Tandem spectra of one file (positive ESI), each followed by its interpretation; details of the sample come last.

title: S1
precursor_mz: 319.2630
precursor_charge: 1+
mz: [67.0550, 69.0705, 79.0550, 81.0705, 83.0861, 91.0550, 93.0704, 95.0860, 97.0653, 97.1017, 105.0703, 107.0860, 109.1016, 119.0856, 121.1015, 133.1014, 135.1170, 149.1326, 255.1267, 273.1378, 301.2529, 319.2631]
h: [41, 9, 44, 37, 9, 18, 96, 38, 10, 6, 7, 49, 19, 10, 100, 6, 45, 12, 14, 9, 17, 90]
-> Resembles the [M+H-H2O]+ spectrum of FA 18:3;O (m/z 277.2162); the precursor differs by +C3H6. That gives C21H35O2+. Most simply C3H6 more (longer chain), position undetermined. The link is tentative. Retention time: 6.2 min.
Annotated peaks: 319.2631 = C21H35O2+ precursor; 149.1326 = C11H17+; 135.1170 = C10H15+; 133.1014 = C10H13+; 121.1015 = C9H13+; 119.0856 = C9H11+; 109.1016 = C8H13+; 107.0860 = C8H11+; 105.0703 = C8H9+; 97.1017 = C7H13+; 97.0653 = C6H9O+; 95.0860 = C7H11+; 93.0704 = C7H9+; 91.0550 = C7H7+; 83.0861 = C6H11+; 81.0705 = C6H9+; 79.0550 = C6H7+; 69.0705 = C5H9+; 67.0550 = C5H7+

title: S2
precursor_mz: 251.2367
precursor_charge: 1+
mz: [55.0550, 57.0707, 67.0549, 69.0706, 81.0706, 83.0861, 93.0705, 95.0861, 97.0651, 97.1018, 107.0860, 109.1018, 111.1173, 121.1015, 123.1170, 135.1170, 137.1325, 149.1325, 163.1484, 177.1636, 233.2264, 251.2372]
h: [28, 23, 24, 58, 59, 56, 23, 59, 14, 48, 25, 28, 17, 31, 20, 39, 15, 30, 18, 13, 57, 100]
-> Ion formula C17H31O+; adduct and structure open. (p = 1.00). Retention time: 6.6 min.
Annotated peaks: 251.2372 = C17H31O+ precursor; 233.2264 = C17H29+; 177.1636 = C13H21+; 163.1484 = C12H19+; 149.1325 = C11H17+; 137.1325 = C10H17+; 135.1170 = C10H15+; 123.1170 = C9H15+; 121.1015 = C9H13+; 111.1173 = C8H15+; 109.1018 = C8H13+; 107.0860 = C8H11+; 97.1018 = C7H13+; 97.0651 = C6H9O+; 95.0861 = C7H11+; 93.0705 = C7H9+; 83.0861 = C6H11+; 81.0706 = C6H9+; 69.0706 = C5H9+; 67.0549 = C5H7+; 57.0707 = C4H9+; 55.0550 = C4H7+

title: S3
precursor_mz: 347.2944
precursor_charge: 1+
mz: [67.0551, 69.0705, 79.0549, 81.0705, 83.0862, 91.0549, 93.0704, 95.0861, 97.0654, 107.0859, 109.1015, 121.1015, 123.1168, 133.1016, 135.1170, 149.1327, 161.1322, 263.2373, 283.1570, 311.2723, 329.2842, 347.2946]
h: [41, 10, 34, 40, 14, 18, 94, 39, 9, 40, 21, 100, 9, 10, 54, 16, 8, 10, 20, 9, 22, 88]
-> Ion formula C23H39O2+; adduct and structure open. (p = 0.99). Retention time: 6.8 min.
Annotated peaks: 347.2946 = C23H39O2+ precursor; 329.2842 = C23H37O+; 263.2373 = C18H31O+; 161.1322 = C12H17+; 149.1327 = C11H17+; 135.1170 = C10H15+; 133.1016 = C10H13+; 123.1168 = C9H15+; 121.1015 = C9H13+; 109.1015 = C8H13+; 107.0859 = C8H11+; 97.0654 = C6H9O+; 95.0861 = C7H11+; 93.0704 = C7H9+; 91.0549 = C7H7+; 83.0862 = C6H11+; 81.0705 = C6H9+; 79.0549 = C6H7+; 69.0705 = C5H9+; 67.0551 = C5H7+

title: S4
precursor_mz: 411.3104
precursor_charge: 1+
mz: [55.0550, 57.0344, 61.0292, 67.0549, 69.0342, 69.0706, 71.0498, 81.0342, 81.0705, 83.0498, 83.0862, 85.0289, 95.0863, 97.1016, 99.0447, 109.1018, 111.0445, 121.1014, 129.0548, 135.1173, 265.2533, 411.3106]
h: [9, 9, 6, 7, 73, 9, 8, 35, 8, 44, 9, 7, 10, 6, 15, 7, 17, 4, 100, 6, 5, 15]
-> Ion formula C24H43O5+; adduct and structure open. (p = 1.00). Retention time: 7.5 min.
Annotated peaks: 411.3106 = C24H43O5+ precursor; 265.2533 = C18H33O+; 135.1173 = C10H15+; 129.0548 = C6H9O3+; 121.1014 = C9H13+; 111.0445 = C6H7O2+; 109.1018 = C8H13+; 99.0447 = C5H7O2+; 97.1016 = C7H13+; 95.0863 = C7H11+; 85.0289 = C4H5O2+; 83.0862 = C6H11+; 83.0498 = C5H7O+; 81.0705 = C6H9+; 81.0342 = C5H5O+; 71.0498 = C4H7O+; 69.0706 = C5H9+; 69.0342 = C4H5O+; 67.0549 = C5H7+; 61.0292 = C2H5O2+; 57.0344 = C3H5O+; 55.0550 = C4H7+

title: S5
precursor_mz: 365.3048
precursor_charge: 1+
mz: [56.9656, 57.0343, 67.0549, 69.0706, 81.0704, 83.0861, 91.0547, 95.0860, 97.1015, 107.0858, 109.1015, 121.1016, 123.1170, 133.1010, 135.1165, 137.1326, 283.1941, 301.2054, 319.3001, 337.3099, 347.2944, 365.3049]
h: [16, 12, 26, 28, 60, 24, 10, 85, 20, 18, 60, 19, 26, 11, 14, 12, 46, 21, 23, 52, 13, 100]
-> Ion formula C23H41O3+; adduct and structure open. (p = 0.98). Retention time: 7.6 min.
Annotated peaks: 365.3049 = C23H41O3+ precursor; 319.3001 = C22H39O+; 137.1326 = C10H17+; 135.1165 = C10H15+; 133.1010 = C10H13+; 123.1170 = C9H15+; 121.1016 = C9H13+; 109.1015 = C8H13+; 107.0858 = C8H11+; 97.1015 = C7H13+; 95.0860 = C7H11+; 91.0547 = C7H7+; 83.0861 = C6H11+; 81.0704 = C6H9+; 69.0706 = C5H9+; 67.0549 = C5H7+; 57.0343 = C3H5O+

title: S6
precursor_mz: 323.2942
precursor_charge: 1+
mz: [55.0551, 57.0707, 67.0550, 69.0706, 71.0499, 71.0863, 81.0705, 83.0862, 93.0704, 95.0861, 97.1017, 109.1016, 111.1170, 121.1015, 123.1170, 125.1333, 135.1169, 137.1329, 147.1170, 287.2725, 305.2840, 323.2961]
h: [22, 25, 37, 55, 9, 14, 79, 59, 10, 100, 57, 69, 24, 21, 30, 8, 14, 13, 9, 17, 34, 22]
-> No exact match. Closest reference: MG 18:1 ([M+H-H2O]+ 339.2894), shifted by -15.9949 (-O). That gives C21H39O2+. The formula is firmer than the structure. Retention time: 8.0 min.
Annotated peaks: 323.2961 = C21H39O2+ precursor; 137.1329 = C10H17+; 135.1169 = C10H15+; 123.1170 = C9H15+; 121.1015 = C9H13+; 111.1170 = C8H15+; 109.1016 = C8H13+; 97.1017 = C7H13+; 95.0861 = C7H11+; 93.0704 = C7H9+; 83.0862 = C6H11+; 81.0705 = C6H9+; 71.0863 = C5H11+; 71.0499 = C4H7O+; 69.0706 = C5H9+; 67.0550 = C5H7+; 57.0707 = C4H9+; 55.0551 = C4H7+

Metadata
Source: Homo sapiens
Instrument: Q Exactive
Material: cerebrospinal fluid
Method: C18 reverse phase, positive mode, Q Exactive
Clinical group: healthy
Extract: methanol-water (4:1)
Data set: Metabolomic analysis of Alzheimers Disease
Tags: Alzheimer's, Plasma, CSF
